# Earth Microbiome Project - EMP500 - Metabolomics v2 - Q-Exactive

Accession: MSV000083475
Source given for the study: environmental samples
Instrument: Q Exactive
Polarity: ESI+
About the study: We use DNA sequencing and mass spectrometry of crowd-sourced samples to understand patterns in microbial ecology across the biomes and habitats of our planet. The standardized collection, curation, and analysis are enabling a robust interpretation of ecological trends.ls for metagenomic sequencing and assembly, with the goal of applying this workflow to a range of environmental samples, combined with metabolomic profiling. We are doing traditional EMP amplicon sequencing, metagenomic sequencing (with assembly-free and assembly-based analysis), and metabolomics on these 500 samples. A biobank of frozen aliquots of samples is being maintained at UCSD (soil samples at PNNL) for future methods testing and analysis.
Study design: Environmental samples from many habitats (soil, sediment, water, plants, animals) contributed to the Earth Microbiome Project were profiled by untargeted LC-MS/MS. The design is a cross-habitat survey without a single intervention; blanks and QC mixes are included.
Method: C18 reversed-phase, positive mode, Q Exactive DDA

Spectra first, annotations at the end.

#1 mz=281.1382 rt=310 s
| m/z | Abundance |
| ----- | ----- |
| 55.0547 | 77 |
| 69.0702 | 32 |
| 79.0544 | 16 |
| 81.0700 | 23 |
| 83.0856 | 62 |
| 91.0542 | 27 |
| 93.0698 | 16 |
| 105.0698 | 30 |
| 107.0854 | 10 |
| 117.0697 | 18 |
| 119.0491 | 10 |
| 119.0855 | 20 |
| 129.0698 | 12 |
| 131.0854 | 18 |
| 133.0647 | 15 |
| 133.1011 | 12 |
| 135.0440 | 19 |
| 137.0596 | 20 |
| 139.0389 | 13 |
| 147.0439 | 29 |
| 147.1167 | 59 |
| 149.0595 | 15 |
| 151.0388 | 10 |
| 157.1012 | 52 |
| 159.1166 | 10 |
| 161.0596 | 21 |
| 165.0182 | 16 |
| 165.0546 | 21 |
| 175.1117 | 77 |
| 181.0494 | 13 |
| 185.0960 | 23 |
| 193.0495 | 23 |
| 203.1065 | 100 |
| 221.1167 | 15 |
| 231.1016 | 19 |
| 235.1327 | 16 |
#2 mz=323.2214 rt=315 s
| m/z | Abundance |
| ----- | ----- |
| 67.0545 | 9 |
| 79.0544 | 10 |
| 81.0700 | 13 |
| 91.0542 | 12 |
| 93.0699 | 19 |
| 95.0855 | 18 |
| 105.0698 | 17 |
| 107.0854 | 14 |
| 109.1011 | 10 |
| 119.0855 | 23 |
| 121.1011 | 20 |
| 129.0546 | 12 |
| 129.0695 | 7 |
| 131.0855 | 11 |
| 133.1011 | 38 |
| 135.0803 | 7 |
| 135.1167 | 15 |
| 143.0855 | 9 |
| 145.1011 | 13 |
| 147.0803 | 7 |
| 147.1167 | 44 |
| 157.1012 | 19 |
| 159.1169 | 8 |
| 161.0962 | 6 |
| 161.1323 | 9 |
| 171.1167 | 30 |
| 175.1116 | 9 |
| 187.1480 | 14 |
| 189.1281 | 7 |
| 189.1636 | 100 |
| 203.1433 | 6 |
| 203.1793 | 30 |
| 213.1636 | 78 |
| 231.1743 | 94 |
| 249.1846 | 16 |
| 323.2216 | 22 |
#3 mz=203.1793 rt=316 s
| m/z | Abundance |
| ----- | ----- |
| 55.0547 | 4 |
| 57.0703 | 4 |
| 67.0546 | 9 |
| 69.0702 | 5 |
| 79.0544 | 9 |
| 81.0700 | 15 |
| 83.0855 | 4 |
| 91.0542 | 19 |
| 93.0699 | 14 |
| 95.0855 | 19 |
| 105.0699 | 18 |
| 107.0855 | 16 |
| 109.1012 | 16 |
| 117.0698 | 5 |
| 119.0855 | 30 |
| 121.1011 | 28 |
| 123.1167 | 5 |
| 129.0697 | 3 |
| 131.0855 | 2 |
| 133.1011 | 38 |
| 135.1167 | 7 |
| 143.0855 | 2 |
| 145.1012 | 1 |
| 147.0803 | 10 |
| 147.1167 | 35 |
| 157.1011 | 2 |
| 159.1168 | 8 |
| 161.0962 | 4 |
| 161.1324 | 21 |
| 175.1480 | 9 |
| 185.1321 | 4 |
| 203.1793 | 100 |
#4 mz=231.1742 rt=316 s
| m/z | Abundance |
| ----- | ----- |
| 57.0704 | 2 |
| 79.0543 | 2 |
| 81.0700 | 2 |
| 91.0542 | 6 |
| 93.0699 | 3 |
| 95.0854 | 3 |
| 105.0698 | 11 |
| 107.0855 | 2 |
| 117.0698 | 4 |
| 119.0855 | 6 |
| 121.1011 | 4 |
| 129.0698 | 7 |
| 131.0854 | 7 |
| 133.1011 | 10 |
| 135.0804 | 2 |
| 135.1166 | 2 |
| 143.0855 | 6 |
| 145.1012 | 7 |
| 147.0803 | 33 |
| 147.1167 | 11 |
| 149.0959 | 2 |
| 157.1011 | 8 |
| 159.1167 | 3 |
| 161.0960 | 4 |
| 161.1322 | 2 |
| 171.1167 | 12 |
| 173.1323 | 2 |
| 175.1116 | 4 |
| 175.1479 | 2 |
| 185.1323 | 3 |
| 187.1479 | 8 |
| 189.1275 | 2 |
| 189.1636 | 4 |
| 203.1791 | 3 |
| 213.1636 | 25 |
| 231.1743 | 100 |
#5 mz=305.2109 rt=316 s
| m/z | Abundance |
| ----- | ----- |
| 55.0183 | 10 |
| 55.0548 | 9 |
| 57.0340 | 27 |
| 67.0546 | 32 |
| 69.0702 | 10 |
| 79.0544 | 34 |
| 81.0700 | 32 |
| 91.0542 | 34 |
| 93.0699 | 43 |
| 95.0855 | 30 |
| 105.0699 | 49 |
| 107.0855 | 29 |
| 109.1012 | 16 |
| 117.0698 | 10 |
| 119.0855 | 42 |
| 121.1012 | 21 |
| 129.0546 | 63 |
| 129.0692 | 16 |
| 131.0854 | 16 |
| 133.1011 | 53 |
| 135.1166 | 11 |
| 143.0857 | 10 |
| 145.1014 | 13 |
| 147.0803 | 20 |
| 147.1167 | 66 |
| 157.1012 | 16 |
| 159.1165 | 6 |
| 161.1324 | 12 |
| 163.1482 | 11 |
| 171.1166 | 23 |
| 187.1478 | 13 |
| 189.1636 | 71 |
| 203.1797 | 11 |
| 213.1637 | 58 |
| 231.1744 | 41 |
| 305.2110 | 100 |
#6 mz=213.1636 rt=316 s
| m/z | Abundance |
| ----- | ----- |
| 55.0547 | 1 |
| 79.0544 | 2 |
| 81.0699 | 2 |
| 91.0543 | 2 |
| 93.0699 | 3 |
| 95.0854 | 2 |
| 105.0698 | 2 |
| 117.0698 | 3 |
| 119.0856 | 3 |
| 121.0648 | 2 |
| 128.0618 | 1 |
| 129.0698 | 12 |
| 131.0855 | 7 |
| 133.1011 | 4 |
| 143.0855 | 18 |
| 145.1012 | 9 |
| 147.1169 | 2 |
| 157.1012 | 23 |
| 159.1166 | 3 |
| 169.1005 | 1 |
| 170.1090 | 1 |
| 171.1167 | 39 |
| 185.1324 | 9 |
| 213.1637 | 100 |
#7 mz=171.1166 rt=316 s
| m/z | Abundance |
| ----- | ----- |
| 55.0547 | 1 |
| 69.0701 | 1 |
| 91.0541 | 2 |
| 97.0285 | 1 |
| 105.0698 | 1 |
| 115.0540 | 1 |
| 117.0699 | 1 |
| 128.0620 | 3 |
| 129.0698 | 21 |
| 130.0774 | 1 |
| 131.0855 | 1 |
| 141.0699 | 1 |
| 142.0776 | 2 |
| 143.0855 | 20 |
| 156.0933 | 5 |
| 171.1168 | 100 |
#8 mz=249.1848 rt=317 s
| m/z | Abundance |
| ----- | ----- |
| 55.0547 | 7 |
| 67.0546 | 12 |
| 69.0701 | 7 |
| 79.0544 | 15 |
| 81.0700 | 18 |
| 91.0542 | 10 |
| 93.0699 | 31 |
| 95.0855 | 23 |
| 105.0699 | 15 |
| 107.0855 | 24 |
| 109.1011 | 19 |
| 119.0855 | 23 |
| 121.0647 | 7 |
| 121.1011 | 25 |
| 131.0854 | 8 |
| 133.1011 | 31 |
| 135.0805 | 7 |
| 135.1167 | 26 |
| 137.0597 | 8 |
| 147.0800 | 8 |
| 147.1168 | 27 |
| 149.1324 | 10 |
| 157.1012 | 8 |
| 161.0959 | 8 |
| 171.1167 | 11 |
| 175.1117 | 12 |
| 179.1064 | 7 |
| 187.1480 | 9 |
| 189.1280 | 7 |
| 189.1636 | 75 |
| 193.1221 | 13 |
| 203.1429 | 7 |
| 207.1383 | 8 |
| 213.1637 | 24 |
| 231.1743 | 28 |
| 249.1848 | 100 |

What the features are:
1 (281.1382): Likely formula C15H20O5 ([M+H]+, ion C15H21O5+). (p = 0.76).
Assigned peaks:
55.0547 = C4H7+
69.0702 = C5H9+
79.0544 = C6H7+
81.0700 = C6H9+
83.0856 = C6H11+ (loss of C9H10O5)
91.0542 = C7H7+ (loss of C8H14O5)
93.0698 = C7H9+ (loss of C8H12O5)
105.0698 = C8H9+ (loss of C7H12O5)
107.0854 = C8H11+ (loss of C7H10O5)
117.0697 = C9H9+ (loss of C6H12O5)
119.0491 = C8H7O+ (loss of C7H14O4)
119.0855 = C9H11+ (loss of C6H10O5)
129.0698 = C10H9+ (loss of C5H12O5)
131.0854 = C10H11+ (loss of C5H10O5)
133.0647 = C9H9O+ (loss of C6H12O4)
133.1011 = C10H13+ (loss of C5H8O5)
135.0440 = C8H7O2+ (loss of C7H14O3)
137.0596 = C8H9O2+ (loss of C7H12O3)
139.0389 = C7H7O3+ (loss of C8H14O2)
147.0439 = C9H7O2+ (loss of C6H14O3)
147.1167 = C11H15+ (loss of C4H6O5)
149.0595 = C9H9O2+ (loss of C6H12O3)
151.0388 = C8H7O3+ (loss of C7H14O2)
157.1012 = C12H13+ (loss of C3H8O5)
159.1166 = C12H15+ (loss of C3H6O5)
161.0596 = C10H9O2+ (loss of C5H12O3)
165.0182 = C8H5O4+ (loss of C7H16O)
165.0546 = C9H9O3+ (loss of C6H12O2)
175.1117 = C12H15O+ (loss of C3H6O4)
181.0494 = C9H9O4+ (loss of C6H12O)
185.0960 = C13H13O+ (loss of C2H8O4)
193.0495 = C10H9O4+ (loss of C5H12O)
203.1065 = C13H15O2+ (loss of C2H6O3)
221.1167 = C13H17O3+ (loss of C2H4O2)
231.1016 = C14H15O3+ (loss of CH6O2)
235.1327 = C14H19O3+ (loss of CH2O2)
2 (323.2214): The ion is C19H31O4+. (p = 1.00).
Assigned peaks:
67.0545 = C5H7+
79.0544 = C6H7+
81.0700 = C6H9+
91.0542 = C7H7+
93.0699 = C7H9+
95.0855 = C7H11+
105.0698 = C8H9+
107.0854 = C8H11+
109.1011 = C8H13+
119.0855 = C9H11+
129.0546 = C6H9O3+ (loss of C13H22O)
129.0695 = C10H9+ (loss of C9H22O4)
131.0855 = C10H11+ (loss of C9H20O4)
133.1011 = C10H13+ (loss of C9H18O4)
135.0803 = C9H11O+ (loss of C10H20O3)
135.1167 = C10H15+ (loss of C9H16O4)
143.0855 = C11H11+ (loss of C8H20O4)
145.1011 = C11H13+ (loss of C8H18O4)
147.0803 = C10H11O+ (loss of C9H20O3)
147.1167 = C11H15+ (loss of C8H16O4)
157.1012 = C12H13+ (loss of C7H18O4)
159.1169 = C12H15+ (loss of C7H16O4)
161.0962 = C11H13O+ (loss of C8H18O3)
161.1323 = C12H17+ (loss of C7H14O4)
171.1167 = C13H15+ (loss of C6H16O4)
175.1116 = C12H15O+ (loss of C7H16O3)
187.1480 = C14H19+ (loss of C5H12O4)
189.1281 = C13H17O+ (loss of C6H14O3)
189.1636 = C14H21+ (loss of C5H10O4)
203.1433 = C14H19O+ (loss of C5H12O3)
203.1793 = C15H23+ (loss of C4H8O4)
213.1636 = C16H21+ (loss of C3H10O4)
231.1743 = C16H23O+ (loss of C3H8O3)
249.1846 = C16H25O2+ (loss of C3H6O2)
323.2216 = precursor
3 (203.1793): The ion is C15H23+. (p = 1.00).
Assigned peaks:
55.0547 = C4H7+ (loss of C11H16)
57.0703 = C4H9+ (loss of C11H14)
67.0546 = C5H7+ (loss of C10H16)
69.0702 = C5H9+ (loss of C10H14)
79.0544 = C6H7+ (loss of C9H16)
81.0700 = C6H9+ (loss of C9H14)
83.0855 = C6H11+ (loss of C9H12)
91.0542 = C7H7+ (loss of C8H16)
93.0699 = C7H9+ (loss of C8H14)
95.0855 = C7H11+ (loss of C8H12)
105.0699 = C8H9+ (loss of C7H14)
107.0855 = C8H11+ (loss of C7H12)
109.1012 = C8H13+ (loss of C7H10)
117.0698 = C9H9+ (loss of C6H14)
119.0855 = C9H11+ (loss of C6H12)
123.1167 = C9H15+ (loss of C6H8)
131.0855 = C10H11+ (loss of C5H12)
133.1011 = C10H13+ (loss of C5H10)
135.1167 = C10H15+ (loss of C5H8)
147.1167 = C11H15+ (loss of C4H8)
159.1168 = C12H15+ (loss of C3H8)
161.1324 = C12H17+ (loss of C3H6)
175.1480 = C13H19+ (loss of C2H4)
203.1793 = precursor
4 (231.1742): The ion is C16H23O+.
Assigned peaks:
57.0704 = C4H9+ (loss of C12H14O)
79.0543 = C6H7+ (loss of C10H16O)
81.0700 = C6H9+ (loss of C10H14O)
91.0542 = C7H7+ (loss of C9H16O)
93.0699 = C7H9+ (loss of C9H14O)
95.0854 = C7H11+ (loss of C9H12O)
105.0698 = C8H9+ (loss of C8H14O)
107.0855 = C8H11+ (loss of C8H12O)
117.0698 = C9H9+ (loss of C7H14O)
119.0855 = C9H11+ (loss of C7H12O)
129.0698 = C10H9+ (loss of C6H14O)
131.0854 = C10H11+ (loss of C6H12O)
133.1011 = C10H13+ (loss of C6H10O)
135.0804 = C9H11O+ (loss of C7H12)
135.1166 = C10H15+ (loss of C6H8O)
143.0855 = C11H11+ (loss of C5H12O)
145.1012 = C11H13+ (loss of C5H10O)
147.0803 = C10H11O+ (loss of C6H12)
147.1167 = C11H15+ (loss of C5H8O)
149.0959 = C10H13O+ (loss of C6H10)
157.1011 = C12H13+ (loss of C4H10O)
159.1167 = C12H15+ (loss of C4H8O)
161.0960 = C11H13O+ (loss of C5H10)
161.1322 = C12H17+ (loss of C4H6O)
171.1167 = C13H15+ (loss of C3H8O)
173.1323 = C13H17+ (loss of C3H6O)
175.1116 = C12H15O+ (loss of C4H8)
175.1479 = C13H19+ (loss of C3H4O)
185.1323 = C14H17+ (loss of C2H6O)
187.1479 = C14H19+ (loss of C2H4O)
189.1275 = C13H17O+ (loss of C3H6)
189.1636 = C14H21+ (loss of C2H2O)
203.1791 = C15H23+ (loss of CO)
213.1636 = C16H21+ (loss of H2O)
231.1743 = precursor
5 (305.2109): The ion is C19H29O3+. (p = 0.99).
Assigned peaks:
55.0183 = C3H3O+
55.0548 = C4H7+
57.0340 = C3H5O+
67.0546 = C5H7+
69.0702 = C5H9+
79.0544 = C6H7+
81.0700 = C6H9+
91.0542 = C7H7+
93.0699 = C7H9+
95.0855 = C7H11+
105.0699 = C8H9+
107.0855 = C8H11+ (loss of C11H18O3)
109.1012 = C8H13+ (loss of C11H16O3)
117.0698 = C9H9+ (loss of C10H20O3)
119.0855 = C9H11+ (loss of C10H18O3)
129.0546 = C6H9O3+ (loss of C13H20)
129.0692 = C10H9+ (loss of C9H20O3)
131.0854 = C10H11+ (loss of C9H18O3)
133.1011 = C10H13+ (loss of C9H16O3)
135.1166 = C10H15+ (loss of C9H14O3)
143.0857 = C11H11+ (loss of C8H18O3)
145.1014 = C11H13+ (loss of C8H16O3)
147.0803 = C10H11O+ (loss of C9H18O2)
147.1167 = C11H15+ (loss of C8H14O3)
157.1012 = C12H13+ (loss of C7H16O3)
159.1165 = C12H15+ (loss of C7H14O3)
161.1324 = C12H17+ (loss of C7H12O3)
163.1482 = C12H19+ (loss of C7H10O3)
171.1166 = C13H15+ (loss of C6H14O3)
187.1478 = C14H19+ (loss of C5H10O3)
189.1636 = C14H21+ (loss of C5H8O3)
203.1797 = C15H23+ (loss of C4H6O3)
213.1637 = C16H21+ (loss of C3H8O3)
231.1744 = C16H23O+ (loss of C3H6O2)
305.2110 = precursor
6 (213.1636): The ion is C16H21+. (p = 1.00).
Assigned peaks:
79.0544 = C6H7+ (loss of C10H14)
81.0699 = C6H9+ (loss of C10H12)
91.0543 = C7H7+ (loss of C9H14)
93.0699 = C7H9+ (loss of C9H12)
95.0854 = C7H11+ (loss of C9H10)
105.0698 = C8H9+ (loss of C8H12)
117.0698 = C9H9+ (loss of C7H12)
119.0856 = C9H11+ (loss of C7H10)
129.0698 = C10H9+ (loss of C6H12)
131.0855 = C10H11+ (loss of C6H10)
133.1011 = C10H13+ (loss of C6H8)
143.0855 = C11H11+ (loss of C5H10)
145.1012 = C11H13+ (loss of C5H8)
147.1169 = C11H15+ (loss of C5H6)
157.1012 = C12H13+ (loss of C4H8)
159.1166 = C12H15+ (loss of C4H6)
171.1167 = C13H15+ (loss of C3H6)
185.1324 = C14H17+ (loss of C2H4)
213.1637 = precursor
7 (171.1166): The ion is C13H15+. (p = 0.99).
Assigned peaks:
55.0547 = C4H7+ (loss of C9H8)
69.0701 = C5H9+ (loss of C8H6)
91.0541 = C7H7+ (loss of C6H8)
115.0540 = C9H7+ (loss of C4H8)
117.0699 = C9H9+ (loss of C4H6)
128.0620 = C10H8+•
129.0698 = C10H9+ (loss of C3H6)
141.0699 = C11H9+ (loss of C2H6)
142.0776 = C11H10+•
143.0855 = C11H11+ (loss of C2H4)
156.0933 = C12H12+•
171.1168 = precursor
8 (249.1848): The ion is C16H25O2+. (p = 1.00).
Assigned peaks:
55.0547 = C4H7+ (loss of C12H18O2)
67.0546 = C5H7+ (loss of C11H18O2)
69.0701 = C5H9+ (loss of C11H16O2)
79.0544 = C6H7+ (loss of C10H18O2)
81.0700 = C6H9+ (loss of C10H16O2)
91.0542 = C7H7+ (loss of C9H18O2)
93.0699 = C7H9+ (loss of C9H16O2)
95.0855 = C7H11+ (loss of C9H14O2)
105.0699 = C8H9+ (loss of C8H16O2)
107.0855 = C8H11+ (loss of C8H14O2)
109.1011 = C8H13+ (loss of C8H12O2)
119.0855 = C9H11+ (loss of C7H14O2)
121.0647 = C8H9O+ (loss of C8H16O)
131.0854 = C10H11+ (loss of C6H14O2)
133.1011 = C10H13+ (loss of C6H12O2)
135.0805 = C9H11O+ (loss of C7H14O)
135.1167 = C10H15+ (loss of C6H10O2)
137.0597 = C8H9O2+ (loss of C8H16)
147.0800 = C10H11O+ (loss of C6H14O)
147.1168 = C11H15+ (loss of C5H10O2)
149.1324 = C11H17+ (loss of C5H8O2)
161.0959 = C11H13O+ (loss of C5H12O)
171.1167 = C13H15+ (loss of C3H10O2)
175.1117 = C12H15O+ (loss of C4H10O)
179.1064 = C11H15O2+ (loss of C5H10)
187.1480 = C14H19+ (loss of C2H6O2)
189.1280 = C13H17O+ (loss of C3H8O)
189.1636 = C14H21+ (loss of C2H4O2)
193.1221 = C12H17O2+ (loss of C4H8)
203.1429 = C14H19O+ (loss of C2H6O)
207.1383 = C13H19O2+ (loss of C3H6)
213.1637 = C16H21+ (loss of 2 H2O)
231.1743 = C16H23O+ (loss of H2O)
249.1848 = precursor
